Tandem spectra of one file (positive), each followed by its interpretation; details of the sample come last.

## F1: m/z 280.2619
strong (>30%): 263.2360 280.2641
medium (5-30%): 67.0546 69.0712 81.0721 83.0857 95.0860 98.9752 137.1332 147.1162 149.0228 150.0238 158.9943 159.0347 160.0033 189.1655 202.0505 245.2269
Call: The ion is C18H34NO+. Estimated probability 0.96. Elutes at 129 s.
Peak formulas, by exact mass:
  m/z 67.0546 C5H7+
  m/z 83.0857 C6H11+
  m/z 95.0860 C7H11+
  m/z 137.1332 C10H17+
  m/z 147.1162 C11H15+
  m/z 245.2269 C18H29+ (H2O + NH3 lost)
  m/z 263.2360 C18H31O+ (NH3 lost)
  m/z 280.2641 C18H34NO+ (precursor)

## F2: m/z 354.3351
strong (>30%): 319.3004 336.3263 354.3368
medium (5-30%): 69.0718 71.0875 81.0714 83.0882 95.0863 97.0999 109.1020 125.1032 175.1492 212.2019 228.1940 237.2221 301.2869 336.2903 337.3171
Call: The ion is C22H44NO2+. Estimated probability 1.00. Elutes at 157 s.
Peak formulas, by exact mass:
  m/z 95.0863 C7H11+
  m/z 97.0999 C7H13+
  m/z 109.1020 C8H13+
  m/z 175.1492 C13H19+
  m/z 212.2019 C13H26NO+
  m/z 228.1940 C13H26NO2+
  m/z 237.2221 C16H29O+
  m/z 301.2869 C22H37+ (2 H2O + NH3 lost)
  m/z 319.3004 C22H39O+ (H2O + NH3 lost)
  m/z 336.3263 C22H42NO+ (H2O lost)
  m/z 354.3368 C22H44NO2+ (precursor)

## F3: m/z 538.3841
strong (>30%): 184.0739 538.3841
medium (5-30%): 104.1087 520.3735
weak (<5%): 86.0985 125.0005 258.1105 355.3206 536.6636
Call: LPC 19:0, C27H56NO7P, [M+H]+ (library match). Branching and the place of the chain on the backbone are not determined. Belongs to lysophosphatidylcholine. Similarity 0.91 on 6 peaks. Elutes at 163 s.
Peak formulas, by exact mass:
  m/z 125.0005 C2H6O4P+
  m/z 184.0739 C5H15NO4P+
  m/z 355.3206 C22H43O3+
  m/z 520.3735 C27H55NO6P+ (H2O lost)
  m/z 538.3841 C27H57NO7P+ (precursor)

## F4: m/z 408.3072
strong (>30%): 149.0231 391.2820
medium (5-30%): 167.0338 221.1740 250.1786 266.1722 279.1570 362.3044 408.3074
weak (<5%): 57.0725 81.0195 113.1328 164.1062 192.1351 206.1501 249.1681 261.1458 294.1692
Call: The ion is C24H42NO4+. Estimated probability 0.99. Elutes at 199 s.
Peak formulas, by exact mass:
  m/z 113.1328 C8H17+
  m/z 149.0231 C8H5O3+
  m/z 167.0338 C8H7O4+
  m/z 221.1740 C11H25O4+
  m/z 250.1786 C15H24NO2+
  m/z 279.1570 C16H23O4+
  m/z 362.3044 C23H40NO2+ (CH2O2 lost)
  m/z 391.2820 C24H39O4+ (NH3 lost)
  m/z 408.3074 C24H42NO4+ (precursor)

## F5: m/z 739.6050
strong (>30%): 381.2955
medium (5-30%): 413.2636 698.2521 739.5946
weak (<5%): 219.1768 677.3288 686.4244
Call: The ion is C42H84NaO8+. Estimated probability 0.94. Elutes at 225 s.
Peak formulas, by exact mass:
  m/z 381.2955 C21H42NaO4+

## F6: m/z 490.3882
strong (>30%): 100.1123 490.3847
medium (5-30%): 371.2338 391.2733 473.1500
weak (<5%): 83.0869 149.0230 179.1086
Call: Ion C30H52NO4+, likely [M+H]+ of C30H51NO4; structure open. Estimated probability 0.91. Elutes at 230 s.
Peak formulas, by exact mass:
  m/z 100.1123 C6H14N+
  m/z 490.3847 C30H52NO4+ (precursor)

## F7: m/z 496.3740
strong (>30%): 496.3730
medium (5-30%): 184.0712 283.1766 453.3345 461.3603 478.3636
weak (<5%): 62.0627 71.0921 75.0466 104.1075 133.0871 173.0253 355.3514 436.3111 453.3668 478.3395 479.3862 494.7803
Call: The ion is C25H55NO6P+. Class: Glycerophospholipids. Estimated probability 0.93. Elutes at 235 s.
Peak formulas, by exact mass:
  m/z 104.1075 C5H14NO+
  m/z 453.3345 C23H50O6P+ (C2H5N lost)
  m/z 453.3668 C24H54O5P+ (HNCO lost)
  m/z 478.3636 C25H53NO5P+ (H2O lost)
  m/z 496.3730 C25H55NO6P+ (precursor)

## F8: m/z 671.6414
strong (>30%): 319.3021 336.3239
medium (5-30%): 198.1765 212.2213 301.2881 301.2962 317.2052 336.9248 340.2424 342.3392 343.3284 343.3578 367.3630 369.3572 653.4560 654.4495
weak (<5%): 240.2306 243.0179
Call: The ion is C44H83N2O2+. Estimated probability 0.98. Elutes at 235 s.
Peak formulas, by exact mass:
  m/z 240.2306 C15H30NO+
  m/z 301.2881 C22H37+
  m/z 336.3239 C22H42NO+
  m/z 342.3392 C21H44NO2+
  m/z 343.3578 C22H47O2+

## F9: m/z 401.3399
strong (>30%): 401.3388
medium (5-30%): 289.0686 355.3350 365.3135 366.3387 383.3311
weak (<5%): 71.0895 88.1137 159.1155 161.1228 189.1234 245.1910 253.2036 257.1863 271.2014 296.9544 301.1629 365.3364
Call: The ion is C27H45O2+. Class: Steroids and steroid derivatives. Estimated probability 1.00. Elutes at 255 s.
Peak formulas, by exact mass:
  m/z 245.1910 C17H25O+
  m/z 355.3350 C26H43+ (CH2O2 lost)
  m/z 383.3311 C27H43O+ (H2O lost)
  m/z 401.3388 C27H45O2+ (precursor)
Structure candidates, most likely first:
  alfacalcidol, C=C1C(=CC=C2CCCC3(C)C2CCC3C(C)CCCC(C)C)CC(O)CC1O as [M+H]+, p=0.27
  cholestan-6-oxo-3,5-diol (LMST01010126), CC(C)CCCC(C)C1CCC2C3CC(=O)C4(O)CC(O)CCC4(C)C3CCC12C as [M+H-H2O]+, p=0.08
  7-Dehydrocholesterol 5,6-oxide, CC(C)CCCC(C)C1CCC2C3=CC4OC45CC(O)CCC5(C)C3CCC21C as [M+H]+, p=0.08
  cholesta-5,7-dien-3beta,25-diol, CC(CCCC(C)(C)O)C1CCC2C3=CC=C4CC(O)CCC4(C)C3CCC21C as [M+H]+, p=0.05
  Cholesta-5,7-diene-1,3-diol, CC(C)CCCC(C)C1CCC2C3=CC=C4CC(O)CC(O)C4(C)C3CCC21C as [M+H]+, p=0.03
  something else, p=0.49

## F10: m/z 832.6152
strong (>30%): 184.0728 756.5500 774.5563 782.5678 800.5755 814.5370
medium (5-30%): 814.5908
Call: Precursor ion composition C49H87NO7P+; no structure assigned. Elutes at 266 s.
Peak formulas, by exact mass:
  m/z 184.0728 C5H15NO4P+
  m/z 756.5500 C46H77O6P+•
  m/z 774.5563 C46H79O7P+•
  m/z 800.5755 C48H81O7P+•
  m/z 814.5908 C49H83O7P+•

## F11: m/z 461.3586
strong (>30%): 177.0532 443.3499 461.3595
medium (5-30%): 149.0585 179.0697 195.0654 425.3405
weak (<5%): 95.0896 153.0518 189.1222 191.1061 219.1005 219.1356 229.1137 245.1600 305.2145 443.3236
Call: The ion is C29H49O4+. Class: Prenol lipids. Estimated probability 0.99. Elutes at 270 s.
Peak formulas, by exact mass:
  m/z 149.0585 C9H9O2+
  m/z 177.0532 C10H9O3+
  m/z 179.0697 C10H11O3+
  m/z 195.0654 C10H11O4+
  m/z 425.3405 C29H45O2+ (2 H2O lost)
  m/z 443.3499 C29H47O3+ (H2O lost)
  m/z 461.3595 C29H49O4+ (precursor)
Structure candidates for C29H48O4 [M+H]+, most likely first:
  Cc1c(C)c2c(c(C(=O)O)c1O)CCC(C)(CCCC(C)CCCC(C)CCCC(C)C)O2, p=0.27
  Cc1c(O)c(C)c(C(=O)O)c2c1CCC(C)(CCCC(C)CCCC(C)CCCC(C)C)O2, p=0.23
  Cc1c(O)c(C(=O)O)c(C)c2c1CCC(C)(CCCC(C)CCCC(C)CCCC(C)C)O2 (in silico), p=0.05
  CCCCCCCCCCCCCCCCC1(C)CCc2c(c(C)c(C)c(O)c2C(=O)O)O1, p=0.04
  something else, p=0.41

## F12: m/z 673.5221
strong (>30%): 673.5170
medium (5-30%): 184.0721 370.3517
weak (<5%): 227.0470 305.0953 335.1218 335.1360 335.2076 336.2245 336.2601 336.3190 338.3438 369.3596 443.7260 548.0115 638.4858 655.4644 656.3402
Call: Lipid: SM 32:2;O2 (C37H73N2O6P, [M+H]+). Sum composition; the individual chains are not resolved. Elutes at 277 s.
Peak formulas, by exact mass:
  m/z 184.0721 C5H15NO4P+
  m/z 335.1360 C13H24N2O6P+
  m/z 335.2076 C15H32N2O4P+
  m/z 338.3438 C22H44NO+
  m/z 638.4858 C37H69NO5P+ (H2O + NH3 lost)

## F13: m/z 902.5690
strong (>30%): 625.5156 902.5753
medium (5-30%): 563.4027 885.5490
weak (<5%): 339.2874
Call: Fragments are those of a phosphatidylinositol. Mass fits PI 38:5, C47H81O13P, as [M+NH4]+. Elutes at 323 s.
Peak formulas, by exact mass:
  m/z 339.2874 C21H39O3+
  m/z 885.5490 C47H82O13P+ (NH3 lost)
  m/z 902.5753 C47H85NO13P+ (precursor)

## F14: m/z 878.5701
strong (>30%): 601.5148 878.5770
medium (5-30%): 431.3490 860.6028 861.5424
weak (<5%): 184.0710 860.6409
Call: Lipid: PI 36:3 (C45H81O13P, [M+NH4]+). Sum composition; the individual chains are not resolved. Elutes at 326 s.
Peak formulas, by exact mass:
  m/z 431.3490 C28H47O3+
  m/z 861.5424 C45H82O13P+ (NH3 lost)
  m/z 878.5770 C45H85NO13P+ (precursor)

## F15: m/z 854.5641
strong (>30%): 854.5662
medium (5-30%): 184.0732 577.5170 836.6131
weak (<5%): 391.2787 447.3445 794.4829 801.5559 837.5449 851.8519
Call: Fragments are those of a phosphatidylcholine. Mass fits PC 42:10, C50H80NO8P, as [M+H]+. Only the total of carbons and double bonds is known. Elutes at 343 s.
Peak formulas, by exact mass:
  m/z 184.0732 C5H15NO4P+
  m/z 447.3445 C28H47O4+
  m/z 577.5170 C37H69O4+
  m/z 837.5449 C50H78O8P+ (NH3 lost)
  m/z 854.5662 C50H81NO8P+ (precursor)

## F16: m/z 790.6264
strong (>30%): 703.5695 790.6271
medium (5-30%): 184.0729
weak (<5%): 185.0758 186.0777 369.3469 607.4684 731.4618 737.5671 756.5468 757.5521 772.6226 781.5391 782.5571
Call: Fragments are those of a phosphatidylcholine. Mass fits PC 36:0, C44H88NO8P, as [M+H]+. Elutes at 353 s.
Peak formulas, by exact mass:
  m/z 184.0729 C5H15NO4P+
  m/z 607.4684 C33H68O7P+
  m/z 790.6271 C44H89NO8P+ (precursor)

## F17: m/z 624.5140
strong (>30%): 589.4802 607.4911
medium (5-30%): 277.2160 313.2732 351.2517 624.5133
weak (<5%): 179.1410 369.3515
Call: Ion C37H70NO6+, likely [M+NH4]+ of C37H66O6; structure open. Estimated probability 0.99. Elutes at 362 s.
Peak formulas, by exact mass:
  m/z 277.2160 C18H29O2+
  m/z 313.2732 C19H37O3+
  m/z 351.2517 C21H35O4+
  m/z 589.4802 C37H65O5+ (H2O + NH3 lost)
  m/z 607.4911 C37H67O6+ (NH3 lost)
  m/z 624.5133 C37H70NO6+ (precursor)

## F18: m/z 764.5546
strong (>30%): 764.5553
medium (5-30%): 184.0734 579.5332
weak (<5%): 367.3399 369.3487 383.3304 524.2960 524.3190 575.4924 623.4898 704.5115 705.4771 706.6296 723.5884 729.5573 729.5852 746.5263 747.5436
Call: [M+H]+ of PC O-36:6, C44H78NO7P (rule-based lipid annotation). Elutes at 370 s.
Peak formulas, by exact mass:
  m/z 184.0734 C5H15NO4P+
  m/z 369.3487 C27H45+
  m/z 383.3304 C27H43O+
  m/z 579.5332 C37H71O4+
  m/z 764.5553 C44H79NO7P+ (precursor)

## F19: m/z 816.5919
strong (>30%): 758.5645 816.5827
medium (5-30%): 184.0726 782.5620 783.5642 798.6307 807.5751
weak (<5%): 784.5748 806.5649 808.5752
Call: Ion C48H83NO7P+, likely [M+H]+ of C48H82NO7P; structure open. Class: Glycerophospholipids. Estimated probability 0.92. Elutes at 371 s.
Peak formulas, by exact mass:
  m/z 184.0726 C5H15NO4P+
  m/z 758.5645 C46H79O6P+•
  m/z 816.5827 C48H83NO7P+ (precursor)

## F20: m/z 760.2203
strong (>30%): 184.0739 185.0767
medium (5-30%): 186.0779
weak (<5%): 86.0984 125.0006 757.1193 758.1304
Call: Unassigned. Elutes at 377 s.

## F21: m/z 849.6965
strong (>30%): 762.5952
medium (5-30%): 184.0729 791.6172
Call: The ion is C47H98N2O8P+. Estimated probability 0.96. Elutes at 437 s.
Peak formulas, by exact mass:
  m/z 184.0729 C5H15NO4P+
  m/z 762.5952 C42H85NO8P+ (C5H13N lost)

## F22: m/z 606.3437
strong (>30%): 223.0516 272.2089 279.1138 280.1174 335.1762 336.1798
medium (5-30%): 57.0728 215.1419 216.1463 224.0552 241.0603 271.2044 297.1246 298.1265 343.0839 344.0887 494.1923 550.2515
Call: No annotation. Elutes at 441 s.

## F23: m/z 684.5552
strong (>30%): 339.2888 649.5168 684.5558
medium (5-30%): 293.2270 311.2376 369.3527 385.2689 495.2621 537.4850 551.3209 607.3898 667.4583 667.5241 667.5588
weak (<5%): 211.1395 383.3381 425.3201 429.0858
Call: Ion C43H74NO5+, likely [M+NH4]+ of C43H70O5; structure open. Estimated probability 0.94. Elutes at 457 s.
Peak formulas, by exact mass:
  m/z 293.2270 C22H29+
  m/z 311.2376 C22H31O+
  m/z 339.2888 C21H39O3+
  m/z 369.3527 C27H45+
  m/z 537.4850 C34H65O4+
  m/z 649.5168 C43H69O4+ (H2O + NH3 lost)
  m/z 667.5241 C43H71O5+ (NH3 lost)
  m/z 684.5558 C43H74NO5+ (precursor)

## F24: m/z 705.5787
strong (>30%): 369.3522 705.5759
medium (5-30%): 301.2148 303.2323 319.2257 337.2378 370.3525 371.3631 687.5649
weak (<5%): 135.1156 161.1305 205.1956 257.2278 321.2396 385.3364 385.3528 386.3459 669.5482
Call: The ion is C47H77O4+. Class: Steroids and steroid derivatives. Estimated probability 0.95. Elutes at 457 s.
Peak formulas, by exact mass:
  m/z 205.1956 C15H25+
  m/z 257.2278 C19H29+
  m/z 301.2148 C20H29O2+
  m/z 303.2323 C20H31O2+
  m/z 319.2257 C20H31O3+
  m/z 337.2378 C20H33O4+
  m/z 369.3522 C27H45+
  m/z 705.5759 C47H77O4+ (precursor)

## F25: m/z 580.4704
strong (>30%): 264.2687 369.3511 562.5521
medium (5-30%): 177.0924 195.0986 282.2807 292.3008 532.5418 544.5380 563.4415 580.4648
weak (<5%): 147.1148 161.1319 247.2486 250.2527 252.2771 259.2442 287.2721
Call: The ion is C38H62NO3+. Class: Steroids and steroid derivatives. Estimated probability 1.00. Elutes at 464 s.
Peak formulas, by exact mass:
  m/z 177.0924 C11H13O2+
  m/z 264.2687 C18H34N+
  m/z 282.2807 C18H36NO+
  m/z 292.3008 C20H38N+
  m/z 369.3511 C27H45+
  m/z 563.4415 C38H59O3+ (NH3 lost)

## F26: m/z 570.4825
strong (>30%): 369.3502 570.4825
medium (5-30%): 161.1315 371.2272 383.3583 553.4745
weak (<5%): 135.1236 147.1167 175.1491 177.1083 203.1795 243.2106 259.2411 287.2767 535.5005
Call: The ion is C35H65NNaO3+. This ion alone may not settle the call. Estimated probability 0.96. Elutes at 480 s.
Peak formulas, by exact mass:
  m/z 161.1315 C12H17+
  m/z 175.1491 C13H19+
  m/z 570.4825 C35H65NNaO3+ (precursor)

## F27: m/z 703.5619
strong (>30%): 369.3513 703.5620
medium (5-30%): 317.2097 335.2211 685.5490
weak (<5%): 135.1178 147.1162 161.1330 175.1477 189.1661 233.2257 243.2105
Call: Lipid CE 18:2;O2 (C45H76O4, [M+Na]+); chains and positions are not fixed. This ion alone may not settle the call. Estimated probability 0.92. Elutes at 480 s.
Peak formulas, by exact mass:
  m/z 161.1330 C12H17+
  m/z 685.5490 C45H74NaO3+ (H2O lost)
  m/z 703.5620 C45H76NaO4+ (precursor)

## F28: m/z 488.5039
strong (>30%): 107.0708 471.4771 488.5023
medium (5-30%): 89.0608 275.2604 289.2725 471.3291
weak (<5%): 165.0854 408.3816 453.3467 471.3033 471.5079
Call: Ion C30H66NO3+, likely [M+NH4]+ of C30H62O3; structure open. Class: Organooxygen compounds. Estimated probability 0.92. Elutes at 487 s.
Peak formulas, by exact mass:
  m/z 107.0708 C4H11O3+
  m/z 289.2725 C17H37O3+
  m/z 471.4771 C30H63O3+ (NH3 lost)
  m/z 488.5023 C30H66NO3+ (precursor)
Structure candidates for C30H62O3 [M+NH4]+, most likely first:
  1-[2-(2-tridecoxyethoxy)ethoxy]tridecane, CCCCCCCCCCCCCOCCOCCOCCCCCCCCCCCCC, p=0.22
  1-[2-(2-dodecoxyethoxy)ethoxy]tetradecane, CCCCCCCCCCCCCCOCCOCCOCCCCCCCCCCCC, p=0.09
  CCCCCCCCCCCCCCCCCCCCCCCCCCOCCOCCO (in silico), p=0.04
  something else, p=0.65

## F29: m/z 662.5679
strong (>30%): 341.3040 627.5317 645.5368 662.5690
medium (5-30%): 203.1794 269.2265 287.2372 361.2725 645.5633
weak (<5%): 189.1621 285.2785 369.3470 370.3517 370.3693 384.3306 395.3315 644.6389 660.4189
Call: The ion is C41H76NO5+. Estimated probability 1.00. Elutes at 490 s.
Peak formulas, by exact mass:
  m/z 203.1794 C15H23+
  m/z 269.2265 C20H29+
  m/z 287.2372 C20H31O+
  m/z 341.3040 C21H41O3+
  m/z 361.2725 C23H37O3+
  m/z 627.5317 C41H71O4+ (H2O + NH3 lost)
  m/z 662.5690 C41H76NO5+ (precursor)

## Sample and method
Species: Rattus norvegicus
Material: plasma
Treatment: caloric restriction 40%
Method: reversed phase LC-QTOF
Time: 52 weeks of diet
Feeding state: Fast
Genotype: low capacity runner
Project: Metabolomics Workbench ST000758 - GNPS - Effects of caloric restriction in HCR/LCR rats
